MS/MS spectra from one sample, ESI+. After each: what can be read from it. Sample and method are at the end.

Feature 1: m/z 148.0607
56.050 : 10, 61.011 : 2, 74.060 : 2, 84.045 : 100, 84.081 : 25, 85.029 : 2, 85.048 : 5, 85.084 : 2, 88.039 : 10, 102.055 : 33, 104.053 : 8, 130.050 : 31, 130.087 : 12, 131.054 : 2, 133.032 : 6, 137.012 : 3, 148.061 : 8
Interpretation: The ion is C5H10NO4+. Observed at 0.3 min.
Peaks: 148.061 C5H10NO4+ precursor; 130.050 C5H8NO3+ (H2O lost); 102.055 C4H8NO2+ (CH2O2 lost); 88.039 C3H6NO2+ (C2H4O2 lost); 84.045 C4H6NO+ (CH2O2 + H2O lost); 56.050 C3H6N+ (C2H4O4 lost)

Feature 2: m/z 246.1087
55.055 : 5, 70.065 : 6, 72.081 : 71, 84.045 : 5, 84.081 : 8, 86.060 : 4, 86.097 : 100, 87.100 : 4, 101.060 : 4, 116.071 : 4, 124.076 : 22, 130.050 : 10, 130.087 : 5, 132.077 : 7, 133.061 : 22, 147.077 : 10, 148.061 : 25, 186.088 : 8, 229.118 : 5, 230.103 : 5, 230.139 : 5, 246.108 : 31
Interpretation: The ion is C9H16N3O5+. Observed at 0.3 min.
Peaks: 246.108 C9H16N3O5+ precursor; 186.088 C7H12N3O3+ (C2H4O2 lost); 148.061 C5H10NO4+ (C4H6N2O lost); 147.077 C5H11N2O3+ (C4H5NO2 lost); 133.061 C4H9N2O3+; 132.077 C4H10N3O2+; 130.087 C6H12NO2+; 130.050 C5H8NO3+; 124.076 C7H10NO+; 101.060 C5H9O2+; 86.097 C5H12N+; 84.081 C5H10N+; 84.045 C4H6NO+; 72.081 C4H10N+; 70.065 C4H8N+; 55.055 C4H7+

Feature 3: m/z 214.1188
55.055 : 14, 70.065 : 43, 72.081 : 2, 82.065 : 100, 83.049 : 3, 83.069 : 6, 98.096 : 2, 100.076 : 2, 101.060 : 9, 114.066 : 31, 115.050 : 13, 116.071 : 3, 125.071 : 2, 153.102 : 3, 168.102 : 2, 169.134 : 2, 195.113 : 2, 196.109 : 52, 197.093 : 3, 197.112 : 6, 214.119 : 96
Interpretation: The ion is C9H16N3O3+. Observed at 0.3 min.
Peaks: 214.119 C9H16N3O3+ precursor; 196.109 C9H14N3O2+ (H2O lost); 115.050 C4H7N2O2+ (C5H9NO lost); 114.066 C4H8N3O+; 101.060 C5H9O2+; 82.065 C5H8N+; 70.065 C4H8N+; 55.055 C4H7+

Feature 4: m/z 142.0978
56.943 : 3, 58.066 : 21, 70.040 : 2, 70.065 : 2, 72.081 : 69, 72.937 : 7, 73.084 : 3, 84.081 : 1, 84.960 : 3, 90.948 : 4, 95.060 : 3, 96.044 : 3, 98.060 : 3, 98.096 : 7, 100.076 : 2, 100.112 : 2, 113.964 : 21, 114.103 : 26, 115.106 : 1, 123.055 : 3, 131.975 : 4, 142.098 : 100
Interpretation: The ion is C6H12N3O+. Observed at 0.3 min.
Structure candidates for C6H11N3O [M+H]+, most likely first: 2-imino-1,5,5-trimethylimidazolidin-4-one, CN1C(=N)NC(=O)C1(C)C 0.31; something else 0.69
Peaks: 142.098 C6H12N3O+ precursor; 114.103 C5H12N3+ (CO lost); 98.060 C5H8NO+ (CH4N2 lost); 96.044 C5H6NO+ (CH6N2 lost); 95.060 C5H7N2+ (CH5NO lost); 72.081 C4H10N+ (C2H2N2O lost); 58.066 C3H8N+ (C3H4N2O lost)

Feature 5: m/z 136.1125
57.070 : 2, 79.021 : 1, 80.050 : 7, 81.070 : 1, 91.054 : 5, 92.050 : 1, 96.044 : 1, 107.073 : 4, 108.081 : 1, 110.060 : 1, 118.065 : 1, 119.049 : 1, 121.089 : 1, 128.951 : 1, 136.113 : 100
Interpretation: The ion is C9H14N+. Observed at 0.5 min.
Peaks: 136.113 C9H14N+ precursor; 121.089 C8H11N+•; 108.081 C7H10N+ (C2H4 lost); 107.073 C7H9N+•; 92.050 C6H6N+ (C3H8 lost); 91.054 C7H7+ (C2H7N lost); 81.070 C6H9+ (C3H5N lost); 80.050 C5H6N+ (C4H8 lost); 57.070 C4H9+ (C5H5N lost)

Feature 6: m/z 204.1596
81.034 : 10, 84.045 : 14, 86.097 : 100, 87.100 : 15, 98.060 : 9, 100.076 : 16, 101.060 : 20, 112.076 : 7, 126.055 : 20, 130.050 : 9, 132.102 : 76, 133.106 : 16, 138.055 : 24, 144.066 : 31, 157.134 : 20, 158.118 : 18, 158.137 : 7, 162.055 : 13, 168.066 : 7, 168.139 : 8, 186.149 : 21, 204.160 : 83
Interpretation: Ion C10H22NO3+, likely [M+H]+ of C10H21NO3; structure open. Observed at 0.5 min.
Peaks: 204.160 C10H22NO3+ precursor; 186.149 C10H20NO2+ (H2O lost); 168.139 C10H18NO+ (2 H2O lost); 158.118 C8H16NO2+ (C2H6O lost); 132.102 C6H14NO2+ (C4H8O lost); 112.076 C6H10NO+ (C4H12O2 lost); 101.060 C5H9O2+; 100.076 C5H10NO+; 98.060 C5H8NO+; 86.097 C5H12N+; 84.045 C4H6NO+; 81.034 C5H5O+

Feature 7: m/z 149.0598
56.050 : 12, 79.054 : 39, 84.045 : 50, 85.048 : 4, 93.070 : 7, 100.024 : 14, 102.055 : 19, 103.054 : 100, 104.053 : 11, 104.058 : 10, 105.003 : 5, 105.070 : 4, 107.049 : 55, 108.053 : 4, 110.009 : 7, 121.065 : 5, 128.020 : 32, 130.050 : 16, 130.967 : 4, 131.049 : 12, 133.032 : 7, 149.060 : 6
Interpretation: Ion C9H9O2+, likely [M+H]+ of C9H8O2; structure open. Observed at 0.5 min.
Peaks: 149.060 C9H9O2+ precursor; 131.049 C9H7O+ (H2O lost); 121.065 C8H9O+ (CO lost); 107.049 C7H7O+ (C2H2O lost); 103.054 C8H7+ (CH2O2 lost); 93.070 C7H9+ (C2O2 lost); 79.054 C6H7+ (C3H2O2 lost)

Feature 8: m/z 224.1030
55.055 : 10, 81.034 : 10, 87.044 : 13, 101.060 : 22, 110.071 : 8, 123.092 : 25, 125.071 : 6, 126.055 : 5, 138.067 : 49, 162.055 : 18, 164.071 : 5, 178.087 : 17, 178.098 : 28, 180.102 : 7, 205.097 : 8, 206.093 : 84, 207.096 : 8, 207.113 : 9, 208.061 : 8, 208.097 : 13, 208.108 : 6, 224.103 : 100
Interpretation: The ion is C10H14N3O3+. Observed at 0.5 min.
Peaks: 224.103 C10H14N3O3+ precursor; 206.093 C10H12N3O2+ (H2O lost); 178.098 C9H12N3O+ (CH2O2 lost); 164.071 C9H10NO2+ (CH4N2O lost); 162.055 C9H8NO2+ (CH6N2O lost); 138.067 C6H8N3O+ (C4H6O2 lost); 126.055 C6H8NO2+ (C4H6N2O lost); 125.071 C6H9N2O+ (C4H5NO2 lost); 123.092 C7H11N2+; 110.071 C5H8N3+; 101.060 C5H9O2+; 87.044 C4H7O2+; 81.034 C5H5O+; 55.055 C4H7+

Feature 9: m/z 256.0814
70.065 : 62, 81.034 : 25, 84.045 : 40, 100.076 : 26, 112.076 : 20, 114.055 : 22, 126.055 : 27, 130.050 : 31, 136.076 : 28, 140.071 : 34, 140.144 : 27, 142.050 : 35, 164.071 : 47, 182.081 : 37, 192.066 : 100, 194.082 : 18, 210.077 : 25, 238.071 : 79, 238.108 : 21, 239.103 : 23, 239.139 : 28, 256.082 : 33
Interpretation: Ion C11H14NO6+, likely [M+H]+ of C11H13NO6; structure open. Observed at 0.5 min.
Structure candidates for C11H13NO6 [M+H]+, most likely first: 2-(3,4-dimethyl-2,5-dioxopyrrol-1-yl)pentanedioic acid, CC1=C(C)C(=O)N(C(CCC(=O)O)C(=O)O)C1=O 0.11; something else 0.89
Peaks: 256.082 C11H14NO6+ precursor; 238.071 C11H12NO5+ (H2O lost); 210.077 C10H12NO4+ (CH2O2 lost); 194.082 C10H12NO3+ (CH2O3 lost); 192.066 C10H10NO3+ (CH2O2 + H2O lost); 182.081 C9H12NO3+ (C2H2O3 lost); 164.071 C9H10NO2+ (C2H4O4 lost); 142.050 C6H8NO3+; 140.071 C7H10NO2+; 136.076 C8H10NO+; 130.050 C5H8NO3+; 126.055 C6H8NO2+; 114.055 C5H8NO2+; 112.076 C6H10NO+; 100.076 C5H10NO+; 84.045 C4H6NO+; 81.034 C5H5O+; 70.065 C4H8N+

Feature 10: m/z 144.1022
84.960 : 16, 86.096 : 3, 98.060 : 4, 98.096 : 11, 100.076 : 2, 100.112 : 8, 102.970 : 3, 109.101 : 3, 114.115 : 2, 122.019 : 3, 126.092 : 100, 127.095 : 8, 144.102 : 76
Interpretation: The ion is C7H14NO2+. Observed at 0.6 min.
Peaks: 144.102 C7H14NO2+ precursor; 126.092 C7H12NO+ (H2O lost); 100.112 C6H14N+ (CO2 lost); 98.096 C6H12N+ (CH2O2 lost)

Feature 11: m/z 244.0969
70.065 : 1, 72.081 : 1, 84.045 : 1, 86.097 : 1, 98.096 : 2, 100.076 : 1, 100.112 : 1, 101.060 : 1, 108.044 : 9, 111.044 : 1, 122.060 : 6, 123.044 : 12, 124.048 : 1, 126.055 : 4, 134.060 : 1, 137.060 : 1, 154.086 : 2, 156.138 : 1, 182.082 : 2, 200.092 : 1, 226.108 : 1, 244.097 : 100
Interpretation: Ion C14H14NO3+, likely [M+H]+ of C14H13NO3; structure open. Observed at 0.6 min.
Peaks: 244.097 C14H14NO3+ precursor; 137.060 C8H9O2+; 134.060 C8H8NO+; 126.055 C6H8NO2+; 123.044 C7H7O2+; 122.060 C7H8NO+; 111.044 C6H7O2+; 108.044 C6H6NO+; 101.060 C5H9O2+; 84.045 C4H6NO+; 70.065 C4H8N+

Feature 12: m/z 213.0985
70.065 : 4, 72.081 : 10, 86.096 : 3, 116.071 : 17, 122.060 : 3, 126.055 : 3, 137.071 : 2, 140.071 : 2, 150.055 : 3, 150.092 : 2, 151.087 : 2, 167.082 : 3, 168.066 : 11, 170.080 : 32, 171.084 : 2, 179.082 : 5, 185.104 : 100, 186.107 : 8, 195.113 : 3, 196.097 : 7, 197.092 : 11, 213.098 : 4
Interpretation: Ion C8H13N4O3+, likely [M+H]+ of C8H12N4O3; structure open. Observed at 0.7 min.
Structure candidates for C8H12N4O3 [M+H]+, most likely first: CN(C=O)c1c(N)n(C)c(=O)n(C)c1=O 0.48; something else 0.52
Peaks: 213.098 C8H13N4O3+ precursor; 185.104 C7H13N4O2+ (CO lost); 170.080 C6H10N4O2+•; 116.071 C5H10NO2+ (C3H3N3O lost); 72.081 C4H10N+; 70.065 C4H8N+

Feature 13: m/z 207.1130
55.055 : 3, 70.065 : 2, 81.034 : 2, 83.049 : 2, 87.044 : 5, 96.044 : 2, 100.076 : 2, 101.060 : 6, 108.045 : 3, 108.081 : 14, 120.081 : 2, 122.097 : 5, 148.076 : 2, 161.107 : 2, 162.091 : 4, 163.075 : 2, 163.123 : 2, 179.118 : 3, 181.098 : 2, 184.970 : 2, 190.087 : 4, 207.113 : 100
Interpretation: The ion is C11H15N2O2+. Observed at 0.7 min.
Peaks: 207.113 C11H15N2O2+ precursor; 190.087 C11H12NO2+ (NH3 lost); 181.098 C9H13N2O2+ (C2H2 lost); 179.118 C10H15N2O+ (CO lost); 163.123 C10H15N2+ (CO2 lost); 163.075 C10H11O2+ (CH4N2 lost); 162.091 C10H12NO+ (CH3NO lost); 161.107 C10H13N2+ (CH2O2 lost); 148.076 C9H10NO+ (C2H5NO lost); 122.097 C8H12N+ (C3H3NO2 lost); 120.081 C8H10N+ (C3H5NO2 lost); 108.081 C7H10N+ (C4H5NO2 lost); 108.045 C6H6NO+ (C5H9NO lost); 101.060 C5H9O2+; 100.076 C5H10NO+; 96.044 C5H6NO+; 87.044 C4H7O2+; 83.049 C5H7O+; 81.034 C5H5O+; 70.065 C4H8N+; 55.055 C4H7+

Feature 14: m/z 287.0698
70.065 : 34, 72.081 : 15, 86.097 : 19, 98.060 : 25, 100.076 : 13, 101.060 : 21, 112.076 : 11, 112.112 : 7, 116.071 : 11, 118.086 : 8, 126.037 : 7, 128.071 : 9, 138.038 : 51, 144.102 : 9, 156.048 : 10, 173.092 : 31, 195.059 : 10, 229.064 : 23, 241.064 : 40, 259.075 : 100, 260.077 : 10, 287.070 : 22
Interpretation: Ion C11H15N2O5S+, likely [M+H]+ of C11H14N2O5S; structure open. Observed at 0.7 min.
Peaks: 287.070 C11H15N2O5S+ precursor; 259.075 C10H15N2O4S+ (CO lost); 241.064 C10H13N2O3S+ (CH2O2 lost); 229.064 C9H13N2O3S+ (C2H2O2 lost); 195.059 C9H11N2OS+ (C2H4O4 lost); 173.092 C7H13N2O3+; 156.048 C7H10NOS+; 138.038 C7H8NS+; 128.071 C6H10NO2+; 126.037 C6H8NS+; 118.086 C5H12NO2+; 116.071 C5H10NO2+; 112.076 C6H10NO+; 101.060 C5H9O2+; 100.076 C5H10NO+; 98.060 C5H8NO+; 86.097 C5H12N+; 72.081 C4H10N+; 70.065 C4H8N+

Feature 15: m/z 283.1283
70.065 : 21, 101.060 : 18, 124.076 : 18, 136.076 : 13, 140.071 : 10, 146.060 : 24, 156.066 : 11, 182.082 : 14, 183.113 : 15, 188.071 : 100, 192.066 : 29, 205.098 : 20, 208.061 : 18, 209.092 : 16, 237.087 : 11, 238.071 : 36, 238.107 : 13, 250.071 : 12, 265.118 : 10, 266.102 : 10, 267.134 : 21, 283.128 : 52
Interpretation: Tentative composition C13H19N2O5+. Observed at 0.7 min.
Peaks: 283.128 C13H19N2O5+ precursor; 266.102 C13H16NO5+ (NH3 lost); 265.118 C13H17N2O4+ (H2O lost); 238.107 C12H16NO4+ (CH3NO lost); 238.071 C11H12NO5+ (C2H7N lost); 237.087 C11H13N2O4+ (C2H6O lost); 209.092 C10H13N2O3+ (C3H6O2 lost); 208.061 C10H10NO4+ (C3H9NO lost); 205.098 C11H13N2O2+ (C2H6O3 lost); 192.066 C10H10NO3+ (C3H9NO2 lost); 188.071 C11H10NO2+ (C2H9NO3 lost); 183.113 C9H15N2O2+; 182.082 C9H12NO3+; 156.066 C7H10NO3+; 146.060 C9H8NO+; 140.071 C7H10NO2+; 136.076 C8H10NO+; 124.076 C7H10NO+; 101.060 C5H9O2+; 70.065 C4H8N+

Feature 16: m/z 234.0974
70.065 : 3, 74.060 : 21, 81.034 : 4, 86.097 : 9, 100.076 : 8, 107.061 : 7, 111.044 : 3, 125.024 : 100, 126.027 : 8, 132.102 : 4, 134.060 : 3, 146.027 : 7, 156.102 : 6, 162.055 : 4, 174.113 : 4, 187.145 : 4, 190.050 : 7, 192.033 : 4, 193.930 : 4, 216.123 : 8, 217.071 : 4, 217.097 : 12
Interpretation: The ion is C9H16NO6+. Observed at 0.7 min.
Peaks: 156.102 C8H14NO2+ (CH2O4 lost); 125.024 C6H5O3+

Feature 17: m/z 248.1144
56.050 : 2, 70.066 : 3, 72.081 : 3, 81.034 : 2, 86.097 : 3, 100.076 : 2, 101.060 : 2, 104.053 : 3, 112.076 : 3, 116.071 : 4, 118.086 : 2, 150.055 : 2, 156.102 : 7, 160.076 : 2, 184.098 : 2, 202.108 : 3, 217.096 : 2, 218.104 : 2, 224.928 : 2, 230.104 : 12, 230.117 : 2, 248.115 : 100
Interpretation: Tentative composition C11H14N5O2+. Observed at 0.8 min.
Peaks: 248.115 C11H14N5O2+ precursor; 230.104 C11H12N5O+ (H2O lost); 218.104 C10H12N5O+ (CH2O lost); 217.096 C10H11N5O+•; 150.055 C8H8NO2+ (C3H6N4 lost); 116.071 C5H10NO2+; 112.076 C6H10NO+; 101.060 C5H9O2+; 100.076 C5H10NO+; 81.034 C5H5O+; 72.081 C4H10N+; 70.066 C4H8N+; 56.050 C3H6N+

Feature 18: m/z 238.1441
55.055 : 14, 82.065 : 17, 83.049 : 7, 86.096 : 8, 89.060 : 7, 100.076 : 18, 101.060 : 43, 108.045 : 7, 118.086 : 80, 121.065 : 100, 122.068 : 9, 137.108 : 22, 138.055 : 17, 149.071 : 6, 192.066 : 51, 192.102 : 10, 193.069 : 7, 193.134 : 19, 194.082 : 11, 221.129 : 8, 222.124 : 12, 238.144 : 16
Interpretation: Ion C13H20NO3+, likely [M+H]+ of C13H19NO3; structure open. Observed at 0.9 min.
Peaks: 238.144 C13H20NO3+ precursor; 194.082 C10H12NO3+ (C3H8 lost); 192.102 C11H14NO2+ (C2H6O lost); 138.055 C7H8NO2+; 121.065 C8H9O+; 118.086 C5H12NO2+; 108.045 C6H6NO+; 101.060 C5H9O2+; 100.076 C5H10NO+; 86.096 C5H12N+; 83.049 C5H7O+; 82.065 C5H8N+; 55.055 C4H7+

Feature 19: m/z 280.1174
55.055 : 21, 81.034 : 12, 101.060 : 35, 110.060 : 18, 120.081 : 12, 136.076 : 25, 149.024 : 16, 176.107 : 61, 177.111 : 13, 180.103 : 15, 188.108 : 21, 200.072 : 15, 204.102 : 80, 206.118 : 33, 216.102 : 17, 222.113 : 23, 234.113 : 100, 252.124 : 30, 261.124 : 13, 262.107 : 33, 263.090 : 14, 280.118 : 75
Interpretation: Tentative composition C14H18NO5+. Observed at 0.9 min.
Peaks: 280.118 C14H18NO5+ precursor; 262.107 C14H16NO4+ (H2O lost); 252.124 C13H18NO4+ (CO lost); 234.113 C13H16NO3+ (CH2O2 lost); 222.113 C12H16NO3+ (C2H2O2 lost); 216.102 C13H14NO2+ (CH2O2 + H2O lost); 206.118 C12H16NO2+ (C2H2O3 lost); 204.102 C12H14NO2+ (C2H4O3 lost); 200.072 C12H10NO2+ (C2H8O3 lost); 188.108 C12H14NO+ (C2H4O4 lost); 180.103 C10H14NO2+; 176.107 C11H14NO+; 149.024 C8H5O3+; 136.076 C8H10NO+; 120.081 C8H10N+; 110.060 C6H8NO+; 101.060 C5H9O2+; 81.034 C5H5O+; 55.055 C4H7+

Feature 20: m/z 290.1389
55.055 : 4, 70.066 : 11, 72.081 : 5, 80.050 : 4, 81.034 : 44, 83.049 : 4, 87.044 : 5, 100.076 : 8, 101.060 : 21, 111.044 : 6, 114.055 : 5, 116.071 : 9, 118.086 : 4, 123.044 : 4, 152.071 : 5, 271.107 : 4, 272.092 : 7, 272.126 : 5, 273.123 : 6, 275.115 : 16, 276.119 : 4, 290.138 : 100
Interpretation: The ion is C16H20NO4+. Observed at 0.9 min.
Peaks: 290.138 C16H20NO4+ precursor; 275.115 C15H17NO4+•; 152.071 C8H10NO2+; 123.044 C7H7O2+; 118.086 C5H12NO2+; 116.071 C5H10NO2+; 114.055 C5H8NO2+; 111.044 C6H7O2+; 101.060 C5H9O2+; 100.076 C5H10NO+; 87.044 C4H7O2+; 83.049 C5H7O+; 81.034 C5H5O+; 80.050 C5H6N+; 72.081 C4H10N+; 70.066 C4H8N+; 55.055 C4H7+

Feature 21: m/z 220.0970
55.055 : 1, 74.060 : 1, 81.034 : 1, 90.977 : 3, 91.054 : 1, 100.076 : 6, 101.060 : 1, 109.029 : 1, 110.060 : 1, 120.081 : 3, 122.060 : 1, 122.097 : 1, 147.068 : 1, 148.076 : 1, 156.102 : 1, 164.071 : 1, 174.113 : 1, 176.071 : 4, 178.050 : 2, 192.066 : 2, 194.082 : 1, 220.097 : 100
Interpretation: The ion is C12H14NO3+. Observed at 0.9 min.
Peaks: 220.097 C12H14NO3+ precursor; 194.082 C10H12NO3+ (C2H2 lost); 192.066 C10H10NO3+ (C2H4 lost); 178.050 C9H8NO3+ (C3H6 lost); 176.071 C10H10NO2+ (C2H4O lost); 164.071 C9H10NO2+ (C3H4O lost); 148.076 C9H10NO+ (C3H4O2 lost); 147.068 C9H9NO+•; 122.097 C8H12N+ (C4H2O3 lost); 122.060 C7H8NO+ (C5H6O2 lost); 120.081 C8H10N+; 110.060 C6H8NO+; 109.029 C6H5O2+; 101.060 C5H9O2+; 100.076 C5H10NO+; 91.054 C7H7+; 81.034 C5H5O+; 74.060 C3H8NO+; 55.055 C4H7+

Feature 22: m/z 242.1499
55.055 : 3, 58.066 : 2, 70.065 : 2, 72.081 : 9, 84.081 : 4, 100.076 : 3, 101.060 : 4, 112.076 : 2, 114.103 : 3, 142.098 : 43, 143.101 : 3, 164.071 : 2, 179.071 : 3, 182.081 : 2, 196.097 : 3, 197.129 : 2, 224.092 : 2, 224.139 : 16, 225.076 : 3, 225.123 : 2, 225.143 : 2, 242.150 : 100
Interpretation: The ion is C11H20N3O3+. Observed at 1.1 min.
Peaks: 242.150 C11H20N3O3+ precursor; 225.123 C11H17N2O3+ (NH3 lost); 224.139 C11H18N3O2+ (H2O lost); 197.129 C10H17N2O2+ (CH3NO lost); 196.097 C10H14NO3+ (CH6N2 lost); 182.081 C9H12NO3+ (C2H8N2 lost); 164.071 C9H10NO2+ (C2H10N2O lost); 142.098 C6H12N3O+; 114.103 C5H12N3+; 112.076 C6H10NO+; 101.060 C5H9O2+; 100.076 C5H10NO+; 84.081 C5H10N+; 72.081 C4H10N+; 70.065 C4H8N+; 58.066 C3H8N+; 55.055 C4H7+

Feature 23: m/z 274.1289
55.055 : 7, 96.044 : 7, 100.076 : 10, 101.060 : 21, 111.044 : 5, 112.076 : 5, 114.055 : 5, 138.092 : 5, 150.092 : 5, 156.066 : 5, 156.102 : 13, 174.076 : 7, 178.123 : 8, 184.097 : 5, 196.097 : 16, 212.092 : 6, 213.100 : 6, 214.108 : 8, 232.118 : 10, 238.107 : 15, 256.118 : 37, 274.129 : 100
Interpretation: The ion is C12H20NO6+. Observed at 1.1 min.
Peaks: 274.129 C12H20NO6+ precursor; 256.118 C12H18NO5+ (H2O lost); 238.107 C12H16NO4+ (2 H2O lost); 232.118 C10H18NO5+ (C2H2O lost); 214.108 C10H16NO4+ (C2H4O2 lost); 213.100 C10H15NO4+•; 212.092 C10H14NO4+ (C2H6O2 lost); 196.097 C10H14NO3+ (C2H6O3 lost); 184.097 C9H14NO3+ (C3H6O3 lost); 178.123 C11H16NO+ (CH4O5 lost); 174.076 C7H12NO4+; 156.102 C8H14NO2+; 156.066 C7H10NO3+; 150.092 C9H12NO+; 138.092 C8H12NO+; 114.055 C5H8NO2+; 112.076 C6H10NO+; 111.044 C6H7O2+; 101.060 C5H9O2+; 100.076 C5H10NO+; 96.044 C5H6NO+; 55.055 C4H7+

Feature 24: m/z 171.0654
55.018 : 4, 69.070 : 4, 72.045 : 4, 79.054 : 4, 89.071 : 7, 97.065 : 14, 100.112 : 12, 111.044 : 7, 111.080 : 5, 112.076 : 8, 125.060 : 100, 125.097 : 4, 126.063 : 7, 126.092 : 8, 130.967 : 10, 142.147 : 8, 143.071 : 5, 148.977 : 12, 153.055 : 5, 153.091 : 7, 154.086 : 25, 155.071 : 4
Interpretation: Ion C8H11O4+, likely [M+H]+ of C8H10O4; structure open. Observed at 1.1 min.
Peaks: 153.055 C8H9O3+ (H2O lost); 143.071 C7H11O3+ (CO lost); 125.060 C7H9O2+ (CH2O2 lost); 111.044 C6H7O2+ (C2H4O2 lost); 97.065 C6H9O+ (C2H2O3 lost); 79.054 C6H7+ (C2H4O4 lost); 55.018 C3H3O+

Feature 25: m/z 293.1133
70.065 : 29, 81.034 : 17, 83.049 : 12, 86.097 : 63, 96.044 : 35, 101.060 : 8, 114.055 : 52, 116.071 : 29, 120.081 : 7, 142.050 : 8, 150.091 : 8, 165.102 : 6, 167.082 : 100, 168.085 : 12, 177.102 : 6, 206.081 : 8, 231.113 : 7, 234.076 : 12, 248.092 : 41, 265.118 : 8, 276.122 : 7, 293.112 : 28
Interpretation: Ion C14H17N2O5+, likely [M+H]+ of C14H16N2O5; structure open. Observed at 1.2 min.
Peaks: 293.112 C14H17N2O5+ precursor; 265.118 C13H17N2O4+ (CO lost); 248.092 C13H14NO4+ (CH3NO lost); 234.076 C12H12NO4+ (C2H5NO lost); 231.113 C13H15N2O2+ (CH2O3 lost); 206.081 C11H12NO3+ (C3H5NO2 lost); 177.102 C10H13N2O+; 167.082 C8H11N2O2+; 165.102 C9H13N2O+; 150.091 C9H12NO+; 142.050 C6H8NO3+; 120.081 C8H10N+; 116.071 C5H10NO2+; 114.055 C5H8NO2+; 101.060 C5H9O2+; 96.044 C5H6NO+; 86.097 C5H12N+; 83.049 C5H7O+; 81.034 C5H5O+; 70.065 C4H8N+
